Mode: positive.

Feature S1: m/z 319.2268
{"ms2": [[93.0699, 25, "C7H9+"], [95.0857, 28, "C7H11+"], [101.0597, 24, "C5H9O2+"], [107.0857, 32, "C8H11+"], [109.1013, 22, "C8H13+"], [119.0854, 22, "C9H11+"], [121.1013, 25], [145.1012, 29], [159.1170, 24], [161.1322, 19, "C12H17+ (loss of C8H14O3)"], [171.1162, 24, "C13H15+ (loss of C7H16O3)"], [219.1744, 78, "C15H23O+ (loss of C5H8O2)"], [259.1693, 18, "C17H23O2+ (loss of C3H8O)"], [273.1845, 38, "C18H25O2+ (loss of C2H6O)"], [283.1689, 31], [301.1796, 64], [301.2159, 31, "C20H29O2+ (loss of H2O)"], [319.2268, 100, "C20H31O3+ precursor"]]}
What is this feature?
Ion formula C20H31O3+; adduct and structure open. Confidence 0.99. RT 509 s.

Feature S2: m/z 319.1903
{"ms2": [[93.0698, 25, "C7H9+"], [95.0855, 32, "C7H11+"], [107.0857, 21, "C8H11+"], [121.1010, 30], [123.0805, 25, "C8H11O+ (loss of C11H16O3)"], [133.1011, 23], [145.1012, 21], [159.1169, 24], [185.1323, 23, "C14H17+ (loss of C5H10O4)"], [201.1271, 25, "C14H17O+ (loss of C5H10O3)"], [219.1744, 24, "C15H23O+ (loss of C4H4O3)"], [231.9953, 39], [250.0056, 29], [259.1690, 29, "C17H23O2+ (loss of C2H4O2)"], [273.1844, 32, "C18H25O2+ (loss of CH2O2)"], [283.1688, 27, "C19H23O2+ (loss of 2 H2O)"], [301.1791, 60, "C19H25O3+ (loss of H2O)"], [319.1896, 100, "C19H27O4+ precursor"]]}
What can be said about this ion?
Ion formula C19H27O4+; adduct and structure open. Confidence 0.91. RT 506 s.

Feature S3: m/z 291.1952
{"ms2": [[95.0858, 27, "C7H11+ (loss of C11H16O3)"], [107.0854, 23, "C8H11+ (loss of C10H16O3)"], [109.1012, 21, "C8H13+ (loss of C10H14O3)"], [119.0857, 19, "C9H11+ (loss of C9H16O3)"], [121.1012, 19], [131.0854, 18, "C10H11+ (loss of C8H16O3)"], [145.1011, 22], [157.1010, 19, "C12H13+ (loss of C6H14O3)"], [159.1173, 23], [171.1165, 24, "C13H15+ (loss of C5H12O3)"], [173.1321, 20, "C13H17+ (loss of C5H10O3)"], [187.1478, 19, "C14H19+ (loss of C4H8O3)"], [213.1634, 19, "C16H21+ (loss of C2H6O3)"], [215.1427, 22, "C15H19O+ (loss of C3H8O2)"], [255.1740, 33, "C18H23O+ (loss of 2 H2O)"], [273.1490, 18], [273.1846, 98, "C18H25O2+ (loss of H2O)"], [291.1949, 100, "C18H27O3+ precursor"]]}
What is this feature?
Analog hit: parthenolide | C=C1C(=O)OC2C1CCC(C)=CCCC1(C)OC21 | [M+H]+ | delta +42.0470 | +C3H6. So [M+H]+ of C18H26O3. Treat the relationship as a lead only. RT 521 s.

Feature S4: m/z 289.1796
{"ms2": [[95.0856, 16, "C7H11+ (loss of C11H14O3)"], [107.0858, 19, "C8H11+ (loss of C10H14O3)"], [109.0648, 14, "C7H9O+ (loss of C11H16O2)"], [119.0855, 12, "C9H11+ (loss of C9H14O3)"], [133.1006, 16], [145.1013, 14], [147.1173, 13, "C11H15+ (loss of C7H10O3)"], [151.0752, 18, "C9H11O2+ (loss of C9H14O)"], [159.1168, 16], [171.1168, 15, "C13H15+ (loss of C5H10O3)"], [185.1325, 24, "C14H17+ (loss of C4H8O3)"], [201.1632, 13, "C15H21+ (loss of C3H4O3)"], [211.1484, 14, "C16H19+ (loss of C2H6O3)"], [213.1273, 17, "C15H17O+ (loss of C3H8O2)"], [229.1589, 28, "C16H21O+ (loss of C2H4O2)"], [243.1748, 24, "C17H23O+ (loss of CH2O2)"], [271.1691, 91, "C18H23O2+ (loss of H2O)"], [289.1794, 100, "C18H25O3+ precursor"]]}
Annotation?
Ion formula C18H25O3+; adduct and structure open. Confidence 0.99. RT 500 s.

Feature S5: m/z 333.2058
{"ms2": [[81.0702, 12, "C6H9+"], [93.0700, 12, "C7H9+"], [95.0855, 12, "C7H11+"], [105.0699, 12, "C8H9+"], [107.0853, 18, "C8H11+"], [109.1011, 11, "C8H13+"], [119.0854, 10, "C9H11+"], [121.1010, 14], [133.1013, 11], [157.1012, 10, "C12H13+ (loss of C8H16O4)"], [159.1170, 15], [173.1327, 10, "C13H17+ (loss of C7H12O4)"], [269.1901, 18, "C19H25O+ (loss of CH2O2 + H2O)"], [287.1990, 13], [297.1845, 21, "C20H25O2+ (loss of 2 H2O)"], [315.1579, 14], [315.1953, 43, "C20H27O3+ (loss of H2O)"], [333.2045, 100, "C20H29O4+ precursor"]]}
What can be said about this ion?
Level 3: related to the [M+H-2H2O]+ ion of a known compound, CC1CCC2(CO)C(C(=O)O)=CCCC2C1(C)CCC(CO)CCO, with +O -H2 (+13.9793 Da). That gives C20H29O4+. The formula is firmer than the structure. RT 505 s.

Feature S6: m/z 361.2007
{"ms2": [[81.0700, 11, "C6H9+"], [93.0700, 11, "C7H9+"], [95.0856, 15, "C7H11+"], [105.0698, 11, "C8H9+"], [107.0855, 15, "C8H11+"], [109.1013, 17, "C8H13+"], [119.0857, 11, "C9H11+"], [121.0649, 10, "C8H9O+"], [121.1013, 12], [131.0858, 11, "C10H11+"], [133.1012, 13], [135.0807, 10, "C9H11O+"], [147.1172, 12, "C11H15+"], [157.1010, 13, "C12H13+"], [325.2162, 12], [343.1915, 19, "C21H27O4+ (loss of H2O)"], [343.2267, 17], [361.1990, 100, "C21H29O5+ precursor"]]}
Identity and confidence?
Ion formula C21H29O5+; adduct and structure open. Confidence 1.00. RT 506 s.

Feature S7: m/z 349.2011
{"ms2": [[81.0701, 23, "C6H9+"], [93.0699, 17, "C7H9+"], [95.0855, 23, "C7H11+"], [105.0699, 18, "C8H9+"], [107.0853, 23, "C8H11+"], [109.1013, 20, "C8H13+"], [119.0857, 17, "C9H11+"], [121.1012, 20], [159.1170, 29], [171.1170, 20, "C13H15+ (loss of C7H14O5)"], [173.1323, 20, "C13H17+ (loss of C7H12O5)"], [271.1699, 25, "C18H23O2+ (loss of C2H6O3)"], [285.1852, 45, "C19H25O2+ (loss of CH2O2 + H2O)"], [303.1949, 19, "C19H27O3+ (loss of CH2O2)"], [313.1794, 53, "C20H25O3+ (loss of 2 H2O)"], [313.2153, 18], [331.1903, 88, "C20H27O4+ (loss of H2O)"], [349.1991, 100, "C20H29O5+ precursor"]]}
Identity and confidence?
C20H29O5+; most likely C20H28O5 as [M+H]+. No structure assigned. Confidence 0.86. RT 529 s.

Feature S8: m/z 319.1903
{"ms2": [[81.0701, 15, "C6H9+"], [93.0699, 14, "C7H9+"], [95.0854, 17, "C7H11+"], [107.0853, 17, "C8H11+"], [109.1012, 15, "C8H13+"], [119.0853, 15, "C9H11+"], [121.1010, 17], [133.1011, 12], [145.1011, 17], [159.1169, 15], [171.1167, 13, "C13H15+ (loss of C6H12O4)"], [175.1115, 12, "C12H15O+ (loss of C7H12O3)"], [255.1733, 14, "C18H23O+ (loss of CH2O2 + H2O)"], [273.1842, 26, "C18H25O2+ (loss of CH2O2)"], [283.1687, 17, "C19H23O2+ (loss of 2 H2O)"], [301.1793, 39, "C19H25O3+ (loss of H2O)"], [301.2157, 22], [319.1886, 100, "C19H27O4+ precursor"]]}
What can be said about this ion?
Ion formula C19H27O4+; adduct and structure open. Confidence 1.00. RT 518 s.

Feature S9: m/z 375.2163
{"ms2": [[81.0701, 12, "C6H9+"], [95.0856, 11, "C7H11+"], [107.0856, 12, "C8H11+"], [109.0649, 13, "C7H9O+"], [109.1014, 10, "C8H13+"], [119.0856, 9, "C9H11+"], [121.1010, 11], [133.1013, 12], [145.1012, 16], [157.1014, 11, "C12H13+"], [171.1167, 9, "C13H15+"], [175.1125, 9, "C12H15O+"], [185.1326, 10, "C14H17+ (loss of C8H14O5)"], [339.1959, 11, "C22H27O3+ (loss of 2 H2O)"], [357.1688, 7], [357.2050, 25, "C22H29O4+ (loss of H2O)"], [357.2422, 7], [375.2145, 100, "C22H31O5+ precursor"]]}
What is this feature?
Ion formula C22H31O5+; adduct and structure open. Confidence 0.97. RT 518 s.

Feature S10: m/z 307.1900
{"ms2": [[81.0701, 22, "C6H9+"], [85.0650, 16], [95.0854, 29, "C7H11+"], [107.0856, 27, "C8H11+"], [109.0650, 18], [119.0855, 18, "C9H11+ (loss of C9H16O4)"], [121.1011, 22], [123.0803, 17, "C8H11O+ (loss of C10H16O3)"], [133.1008, 21], [145.1017, 23], [147.1172, 18, "C11H15+ (loss of C7H12O4)"], [159.1170, 30], [243.1759, 23], [247.1693, 21, "C16H23O2+ (loss of C2H4O2)"], [261.1841, 17, "C17H25O2+ (loss of CH2O2)"], [271.1688, 33, "C18H23O2+ (loss of 2 H2O)"], [289.1793, 58, "C18H25O3+ (loss of H2O)"], [307.1882, 100, "C18H27O4+ precursor"]]}
Best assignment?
Level 3: related to the [M+H-H2O]+ ion of 12,15-dihydroxy-7-methyl-8-oxabicyclo[11.3.0]hexadeca-2,10-dien-9-one, CC1CCCC=CC2CC(O)CC2C(O)C=CC(=O)O1, with +C2H4O (+44.0262 Da). That gives C18H27O4+. The link is tentative. RT 516 s.

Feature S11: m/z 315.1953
{"ms2": [[81.0701, 13, "C6H9+"], [95.0854, 14, "C7H11+"], [105.0700, 13, "C8H9+"], [107.0854, 13, "C8H11+"], [109.1011, 11, "C8H13+"], [119.0856, 15, "C9H11+ (loss of C11H16O3)"], [121.1010, 13], [133.1012, 13], [147.1168, 11, "C11H15+ (loss of C9H12O3)"], [157.1013, 14, "C12H13+ (loss of C8H14O3)"], [161.1324, 10, "C12H17+ (loss of C8H10O3)"], [171.1167, 16, "C13H15+ (loss of C7H12O3)"], [173.1320, 10, "C13H17+ (loss of C7H10O3)"], [269.1904, 16, "C19H25O+ (loss of CH2O2)"], [297.1473, 12], [297.1839, 26, "C20H25O2+ (loss of H2O)"], [297.2556, 11], [315.1941, 100, "C20H27O3+ precursor"]]}
What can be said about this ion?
Ion formula C20H27O3+; adduct and structure open. Confidence 1.00. RT 503 s.

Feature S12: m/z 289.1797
{"ms2": [[81.0700, 21, "C6H9+"], [90.9766, 29], [95.0856, 23, "C7H11+ (loss of C11H14O3)"], [105.0699, 19, "C8H9+ (loss of C10H16O3)"], [107.0857, 22, "C8H11+ (loss of C10H14O3)"], [119.0857, 27, "C9H11+ (loss of C9H14O3)"], [133.1013, 19], [145.1010, 28], [147.1165, 23, "C11H15+ (loss of C7H10O3)"], [157.1011, 20, "C12H13+ (loss of C6H12O3)"], [159.1165, 24], [173.1325, 21, "C13H17+ (loss of C5H8O3)"], [187.1111, 18, "C13H15O+ (loss of C5H10O2)"], [225.1637, 18, "C17H21+ (loss of CH2O2 + H2O)"], [229.1589, 20, "C16H21O+ (loss of C2H4O2)"], [243.1736, 24, "C17H23O+ (loss of CH2O2)"], [271.1688, 67, "C18H23O2+ (loss of H2O)"], [289.1790, 100, "C18H25O3+ precursor"]]}
Which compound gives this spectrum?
Ion formula C18H25O3+; adduct and structure open. Confidence 0.99. RT 509 s.

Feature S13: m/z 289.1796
{"ms2": [[90.9767, 32], [107.0854, 15, "C8H11+ (loss of C10H14O3)"], [109.0648, 13, "C7H9O+ (loss of C11H16O2)"], [109.1012, 14, "C8H13+ (loss of C10H12O3)"], [119.0856, 20, "C9H11+ (loss of C9H14O3)"], [133.1010, 17], [145.1012, 21], [157.1011, 14, "C12H13+ (loss of C6H12O3)"], [159.1169, 18], [171.1166, 13, "C13H15+ (loss of C5H10O3)"], [185.1327, 13, "C14H17+ (loss of C4H8O3)"], [211.1477, 17, "C16H19+ (loss of C2H6O3)"], [220.9344, 14], [229.1590, 23, "C16H21O+ (loss of C2H4O2)"], [243.1746, 14, "C17H23O+ (loss of CH2O2)"], [271.1691, 44, "C18H23O2+ (loss of H2O)"], [271.2047, 14], [289.1792, 100, "C18H25O3+ precursor"]]}
Identity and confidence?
Ion formula C18H25O3+; adduct and structure open. Confidence 1.00. RT 528 s.

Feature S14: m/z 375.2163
{"ms2": [[93.0698, 11, "C7H9+"], [107.0854, 9, "C8H11+"], [109.0648, 38, "C7H9O+"], [109.1011, 10, "C8H13+"], [133.1012, 10], [135.1168, 9, "C10H15+"], [145.1014, 9], [157.1015, 9, "C12H13+"], [159.1171, 10], [161.0968, 7, "C11H13O+"], [171.1173, 8, "C13H15+"], [173.1327, 9, "C13H17+"], [185.1324, 11, "C14H17+ (loss of C8H14O5)"], [187.1110, 7, "C13H15O+ (loss of C9H16O4)"], [211.1488, 11, "C16H19+ (loss of C6H12O5)"], [271.1688, 11, "C18H23O2+ (loss of C4H8O3)"], [357.2049, 23, "C22H29O4+ (loss of H2O)"], [375.2148, 100, "C22H31O5+ precursor"]]}
Best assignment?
Ion formula C22H31O5+; adduct and structure open. Confidence 1.00. RT 502 s.

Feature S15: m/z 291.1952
{"ms2": [[81.0699, 18, "C6H9+"], [95.0854, 25, "C7H11+ (loss of C11H16O3)"], [105.0700, 22, "C8H9+ (loss of C10H18O3)"], [107.0854, 22, "C8H11+ (loss of C10H16O3)"], [109.1011, 18, "C8H13+ (loss of C10H14O3)"], [119.0854, 25, "C9H11+ (loss of C9H16O3)"], [121.1012, 24], [133.1010, 17], [135.0805, 17, "C9H11O+ (loss of C9H16O2)"], [145.1011, 22], [161.0964, 19, "C11H13O+ (loss of C7H14O2)"], [173.1324, 27, "C13H17+ (loss of C5H10O3)"], [189.1276, 19, "C13H17O+ (loss of C5H10O2)"], [215.1433, 30, "C15H19O+ (loss of C3H8O2)"], [245.1538, 22, "C16H21O2+ (loss of C2H6O)"], [255.1743, 36, "C18H23O+ (loss of 2 H2O)"], [273.1844, 100, "C18H25O2+ (loss of H2O)"], [291.1947, 83, "C18H27O3+ precursor"]]}
What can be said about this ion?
C18H27O3+; most likely C18H26O3 as [M+H]+. No structure assigned. Confidence 0.91. RT 515 s.

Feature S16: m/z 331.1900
{"ms2": [[95.0855, 7, "C7H11+"], [105.0700, 7, "C8H9+"], [107.0856, 9, "C8H11+"], [119.0855, 9, "C9H11+"], [133.1010, 7], [135.0803, 6, "C9H11O+ (loss of C11H16O3)"], [145.1011, 7], [147.1169, 7, "C11H15+ (loss of C9H12O4)"], [159.1168, 11], [171.1169, 8, "C13H15+ (loss of C7H12O4)"], [267.1748, 6, "C19H23O+ (loss of CH2O2 + H2O)"], [271.1690, 8, "C18H23O2+ (loss of C2H4O2)"], [285.1846, 12, "C19H25O2+ (loss of CH2O2)"], [295.1687, 7, "C20H23O2+ (loss of 2 H2O)"], [313.1430, 8], [313.1799, 22, "C20H25O3+ (loss of H2O)"], [313.2159, 6], [331.1885, 100, "C20H27O4+ precursor"]]}
Annotation?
Ion formula C20H27O4+; adduct and structure open. Confidence 0.99. RT 500 s.

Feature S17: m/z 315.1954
{"ms2": [[81.0701, 10, "C6H9+"], [95.0855, 14, "C7H11+"], [105.0698, 12, "C8H9+"], [107.0854, 12, "C8H11+"], [119.0855, 18, "C9H11+ (loss of C11H16O3)"], [131.0854, 11, "C10H11+ (loss of C10H16O3)"], [133.1008, 16], [145.1010, 12], [151.1119, 11, "C10H15O+ (loss of C10H12O2)"], [159.1167, 10], [171.1167, 10, "C13H15+ (loss of C7H12O3)"], [173.1318, 12, "C13H17+ (loss of C7H10O3)"], [185.1326, 11, "C14H17+ (loss of C6H10O3)"], [213.1277, 11, "C15H17O+ (loss of C5H10O2)"], [231.1381, 11, "C15H19O2+ (loss of C5H8O)"], [269.1909, 12, "C19H25O+ (loss of CH2O2)"], [297.1844, 23, "C20H25O2+ (loss of H2O)"], [315.1942, 100, "C20H27O3+ precursor"]]}
Best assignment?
Ion formula C20H27O3+; adduct and structure open. Confidence 1.00. RT 519 s.

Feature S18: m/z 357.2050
{"ms2": [[81.0701, 6, "C6H9+"], [85.0649, 4, "C5H9O+"], [95.0856, 11, "C7H11+"], [107.0856, 11, "C8H11+"], [109.1011, 13, "C8H13+"], [119.0855, 10, "C9H11+"], [121.1012, 5], [133.0858, 4], [145.1011, 5], [151.0752, 13, "C9H11O2+"], [159.1167, 4], [169.1228, 5, "C10H17O2+ (loss of C12H12O2)"], [171.1157, 4], [183.1384, 4, "C11H19O2+ (loss of C11H10O2)"], [207.1378, 18, "C13H19O2+ (loss of C9H10O2)"], [339.1941, 14, "C22H27O3+ (loss of H2O)"], [339.2299, 5], [357.2042, 100, "C22H29O4+ precursor"]]}
What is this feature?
Ion formula probably C22H29O4+. Another ion of the same compound would help confirm this. Confidence 0.82. RT 519 s.

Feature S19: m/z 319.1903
{"ms2": [[81.0699, 17, "C6H9+"], [95.0855, 17, "C7H11+"], [107.0854, 21, "C8H11+"], [109.1012, 19, "C8H13+"], [119.0856, 19, "C9H11+"], [121.1014, 18], [145.1013, 18], [159.1168, 18], [171.1172, 17, "C13H15+ (loss of C6H12O4)"], [201.1275, 23, "C14H17O+ (loss of C5H10O3)"], [203.1427, 21, "C14H19O+ (loss of C5H8O3)"], [245.1535, 18, "C16H21O2+ (loss of C3H6O2)"], [255.1753, 18, "C18H23O+ (loss of CH2O2 + H2O)"], [273.1848, 24, "C18H25O2+ (loss of CH2O2)"], [283.1691, 30, "C19H23O2+ (loss of 2 H2O)"], [301.1793, 59, "C19H25O3+ (loss of H2O)"], [301.2154, 21], [319.1892, 100, "C19H27O4+ precursor"]]}
What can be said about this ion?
Ion formula C19H27O4+; adduct and structure open. Confidence 0.99. RT 501 s.

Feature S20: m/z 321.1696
{"ms2": [[129.0546, 27, "C6H9O3+ (loss of C12H16O2)"], [141.0546, 23, "C7H9O3+ (loss of C11H16O2)"], [145.1012, 12], [149.0962, 16, "C10H13O+ (loss of C8H12O4)"], [157.1013, 13, "C12H13+ (loss of C6H12O5)"], [163.1119, 11, "C11H15O+ (loss of C7H10O4)"], [165.0546, 14, "C9H9O3+ (loss of C9H16O2)"], [175.1118, 30, "C12H15O+ (loss of C6H10O4)"], [177.0910, 9, "C11H13O2+ (loss of C7H12O3)"], [217.1223, 11, "C14H17O2+ (loss of C4H8O3)"], [225.0909, 15, "C15H13O2+ (loss of C3H12O3)"], [243.1016, 27, "C15H15O3+ (loss of C3H10O2)"], [261.1484, 15, "C16H21O3+ (loss of C2H4O2)"], [267.1376, 28, "C18H19O2+ (loss of 3 H2O)"], [275.1640, 28, "C17H23O3+ (loss of CH2O2)"], [285.1484, 69, "C18H21O3+ (loss of 2 H2O)"], [303.1588, 85, "C18H23O4+ (loss of H2O)"], [321.1694, 100, "C18H25O5+ precursor"]]}
Annotation?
C18H25O5+; most likely C18H24O5 as [M+H]+. No structure assigned. Confidence 0.71. RT 501 s.

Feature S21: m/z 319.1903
{"ms2": [[81.0697, 21, "C6H9+"], [95.0857, 24, "C7H11+"], [107.0855, 20, "C8H11+"], [109.1012, 23, "C8H13+"], [119.0856, 24, "C9H11+"], [121.1013, 24], [133.1014, 27], [145.1013, 27], [157.1014, 19, "C12H13+ (loss of C7H14O4)"], [159.1167, 22], [161.0957, 21, "C11H13O+ (loss of C8H14O3)"], [171.1171, 28, "C13H15+ (loss of C6H12O4)"], [255.1733, 19, "C18H23O+ (loss of CH2O2 + H2O)"], [273.1847, 34, "C18H25O2+ (loss of CH2O2)"], [283.1688, 33, "C19H23O2+ (loss of 2 H2O)"], [301.1794, 55, "C19H25O3+ (loss of H2O)"], [301.2156, 23], [319.1890, 100, "C19H27O4+ precursor"]]}
What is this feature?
Ion formula C19H27O4+; adduct and structure open. Confidence 1.00. RT 512 s.

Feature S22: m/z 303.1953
{"ms2": [[81.0701, 13, "C6H9+"], [93.0699, 13, "C7H9+"], [95.0854, 21, "C7H11+"], [105.0697, 13, "C8H9+ (loss of C11H18O3)"], [107.0856, 17, "C8H11+ (loss of C11H16O3)"], [109.0649, 19, "C7H9O+ (loss of C12H18O2)"], [119.0855, 12, "C9H11+ (loss of C10H16O3)"], [121.1011, 17], [133.1012, 17], [145.1012, 13], [147.1169, 16, "C11H15+ (loss of C8H12O3)"], [157.1014, 14, "C12H13+ (loss of C7H14O3)"], [159.1167, 12], [171.1168, 17, "C13H15+ (loss of C6H12O3)"], [183.1169, 12, "C14H15+ (loss of C5H12O3)"], [225.1642, 17, "C17H21+ (loss of C2H6O3)"], [285.1846, 33, "C19H25O2+ (loss of H2O)"], [303.1981, 100, "C19H27O3+ precursor"]]}
Annotation?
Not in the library, but it fragments like Rupestonic acid (C=C(C(=O)O)C1CCC(C)C2CC(=O)C(C)=C2C1) offset by +54.0470 = +C4H6. That gives C19H26O3 ([M+H]+). The link is tentative. RT 528 s.

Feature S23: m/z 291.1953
{"ms2": [[81.0700, 20, "C6H9+"], [93.0702, 23, "C7H9+ (loss of C11H18O3)"], [95.0856, 29, "C7H11+ (loss of C11H16O3)"], [107.0855, 25, "C8H11+ (loss of C10H16O3)"], [119.0856, 26, "C9H11+ (loss of C9H16O3)"], [121.1012, 21], [133.1012, 21], [145.1016, 21], [147.1167, 20, "C11H15+ (loss of C7H12O3)"], [159.1168, 21], [171.1170, 27, "C13H15+ (loss of C5H12O3)"], [189.1276, 20, "C13H17O+ (loss of C5H10O2)"], [217.1227, 20, "C14H17O2+ (loss of C4H10O)"], [233.1535, 20, "C15H21O2+ (loss of C3H6O)"], [245.1540, 24, "C16H21O2+ (loss of C2H6O)"], [273.1484, 39], [273.1848, 63, "C18H25O2+ (loss of H2O)"], [291.1940, 100, "C18H27O3+ precursor"]]}
Which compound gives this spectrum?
Ion formula C18H27O3+; adduct and structure open. Confidence 0.99. RT 499 s.
Candidates for C18H26O3 [M+H]+, with the chance of each: 15,16-bisnor-13-oxo-8(17),11Elabdadien-19-oic acid, C=C1CCC2C(C)(C(=O)O)CCCC2(C)C1C=CC(C)=O, p=19%; CC(C=O)=CCCC(C)CC=CC=CC1CC(=O)OC1C, p=4%; Ecklonialactone A, CCC1OC(=O)CCCCC=CCC=CC2C1CC1OC12, p=3%; other, p=74%

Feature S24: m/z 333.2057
{"ms2": [[81.0700, 19, "C6H9+"], [83.0493, 15, "C5H7O+"], [93.0699, 13, "C7H9+"], [95.0856, 22, "C7H11+"], [107.0857, 18, "C8H11+"], [109.1013, 16, "C8H13+"], [119.0855, 15, "C9H11+"], [121.1013, 18], [145.1009, 18], [159.1163, 19], [173.1324, 19, "C13H17+ (loss of C7H12O4)"], [231.1378, 22], [269.1895, 18, "C19H25O+ (loss of CH2O2 + H2O)"], [287.2002, 20, "C19H27O2+ (loss of CH2O2)"], [297.1845, 18, "C20H25O2+ (loss of 2 H2O)"], [315.1582, 17], [315.1953, 59, "C20H27O3+ (loss of H2O)"], [333.2048, 100, "C20H29O4+ precursor"]]}
Best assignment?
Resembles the [M+H-2H2O]+ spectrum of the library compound (CC1CCC2(CO)C(C(=O)O)=CCCC2C1(C)CCC(CO)CCO, m/z 319.2268); the precursor differs by +O -H2. Ion formula C20H29O4+. The formula is firmer than the structure. RT 517 s.

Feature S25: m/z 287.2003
{"ms2": [[81.0701, 17, "C6H9+"], [83.0491, 17, "C5H7O+"], [113.0596, 86, "C6H9O2+ (loss of C13H18)"], [119.0855, 19, "C9H11+ (loss of C10H16O2)"], [133.1011, 21], [145.1011, 23], [159.1170, 19], [161.0597, 21, "C10H9O2+ (loss of C9H18)"], [171.1170, 22, "C13H15+ (loss of C6H12O2)"], [173.0962, 16, "C12H13O+ (loss of C7H14O)"], [173.1328, 28, "C13H17+ (loss of C6H10O2)"], [185.1324, 33, "C14H17+ (loss of C5H10O2)"], [199.1481, 19, "C15H19+ (loss of C4H8O2)"], [227.1435, 19, "C16H19O+ (loss of C3H8O)"], [241.1581, 21, "C17H21O+ (loss of C2H6O)"], [269.1536, 20], [269.1897, 31, "C19H25O+ (loss of H2O)"], [287.2000, 100, "C19H27O2+ precursor"]]}
Best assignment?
Ion formula C19H27O2+; adduct and structure open. Confidence 0.99. Co-elutes with S24, which gives this ion as a fragment: possibly formed in the source. RT 519 s.

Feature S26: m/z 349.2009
{"ms2": [[81.0699, 20, "C6H9+"], [95.0854, 20, "C7H11+"], [107.0853, 22, "C8H11+"], [133.1014, 27], [145.1014, 24], [157.1012, 19, "C12H13+ (loss of C8H16O5)"], [159.1167, 18], [171.1164, 25, "C13H15+ (loss of C7H14O5)"], [173.1333, 20, "C13H17+ (loss of C7H12O5)"], [199.1118, 20, "C14H15O+ (loss of C6H14O4)"], [203.1068, 19, "C13H15O2+ (loss of C7H14O3)"], [217.1225, 24, "C14H17O2+ (loss of C6H12O3)"], [285.1844, 26, "C19H25O2+ (loss of CH2O2 + H2O)"], [313.1793, 23, "C20H25O3+ (loss of 2 H2O)"], [313.2159, 23], [331.1896, 38, "C20H27O4+ (loss of H2O)"], [331.2267, 22], [349.1989, 100, "C20H29O5+ precursor"]]}
Annotation?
Ion formula C20H29O5+; adduct and structure open. Confidence 0.99. RT 514 s.

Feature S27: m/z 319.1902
{"ms2": [[81.0701, 15, "C6H9+"], [93.0701, 14, "C7H9+"], [105.0334, 13, "C7H5O+"], [107.0853, 16, "C8H11+"], [109.1010, 14, "C8H13+"], [119.0856, 13, "C9H11+"], [121.1009, 19], [133.1012, 14], [145.1011, 21], [159.1166, 16], [171.1164, 14, "C13H15+ (loss of C6H12O4)"], [173.1328, 15, "C13H17+ (loss of C6H10O4)"], [255.1737, 16, "C18H23O+ (loss of CH2O2 + H2O)"], [273.1846, 20, "C18H25O2+ (loss of CH2O2)"], [283.1692, 23, "C19H23O2+ (loss of 2 H2O)"], [301.1794, 48, "C19H25O3+ (loss of H2O)"], [301.2159, 19], [319.1889, 100, "C19H27O4+ precursor"]]}
Best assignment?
Ion formula C19H27O4+; adduct and structure open. Confidence 0.99. RT 525 s.

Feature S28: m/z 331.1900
{"ms2": [[81.0701, 10, "C6H9+"], [107.0856, 13, "C8H11+"], [109.1010, 11, "C8H13+"], [119.0856, 10, "C9H11+"], [121.1011, 11], [133.1011, 10], [145.1012, 12], [157.1008, 10, "C12H13+ (loss of C8H14O4)"], [159.1166, 13], [171.1171, 9, "C13H15+ (loss of C7H12O4)"], [173.1328, 12, "C13H17+ (loss of C7H10O4)"], [267.1741, 10, "C19H23O+ (loss of CH2O2 + H2O)"], [271.1690, 12, "C18H23O2+ (loss of C2H4O2)"], [285.1846, 16, "C19H25O2+ (loss of CH2O2)"], [295.1681, 10, "C20H23O2+ (loss of 2 H2O)"], [313.1791, 28, "C20H25O3+ (loss of H2O)"], [313.2153, 12], [331.1888, 100, "C20H27O4+ precursor"]]}
Annotation?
Ion formula C20H27O4+; adduct and structure open. Confidence 0.99. RT 507 s.

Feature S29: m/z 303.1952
{"ms2": [[95.0853, 28, "C7H11+"], [105.0699, 22, "C8H9+ (loss of C11H18O3)"], [107.0856, 22, "C8H11+ (loss of C11H16O3)"], [109.1009, 22, "C8H13+ (loss of C11H14O3)"], [119.0854, 24, "C9H11+ (loss of C10H16O3)"], [121.1015, 26], [133.1012, 42], [145.1016, 22], [147.1167, 26, "C11H15+ (loss of C8H12O3)"], [157.1009, 23, "C12H13+ (loss of C7H14O3)"], [159.1174, 23], [171.1170, 27, "C13H15+ (loss of C6H12O3)"], [173.1322, 24, "C13H17+ (loss of C6H10O3)"], [199.1479, 26, "C15H19+ (loss of C4H8O3)"], [257.1545, 29, "C17H21O2+ (loss of C2H6O)"], [285.1482, 40], [285.1845, 65, "C19H25O2+ (loss of H2O)"], [303.1947, 100, "C19H27O3+ precursor"]]}
Identity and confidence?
Ion formula C19H27O3+; adduct and structure open. Confidence 1.00. RT 502 s.
Candidates for C19H26O3 [M+H]+, with the chance of each: formestane, CC12CCC3C(CCC4=C(O)C(=O)CCC43C)C1CCC2=O, p=16%; 5B-Androstane-3,11,17-trione, CC12CC(=O)C3C(CCC4CC(=O)CCC43C)C1CCC2=O, p=6%; other, p=78%

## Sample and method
Source given for the study: environmental samples
MS platform: Q Exactive
Extract: solid phase extraction (PPL), methanol
Material: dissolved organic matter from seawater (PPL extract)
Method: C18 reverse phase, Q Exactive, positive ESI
Data set: Lab ETNP 2017 and 2018
Accession: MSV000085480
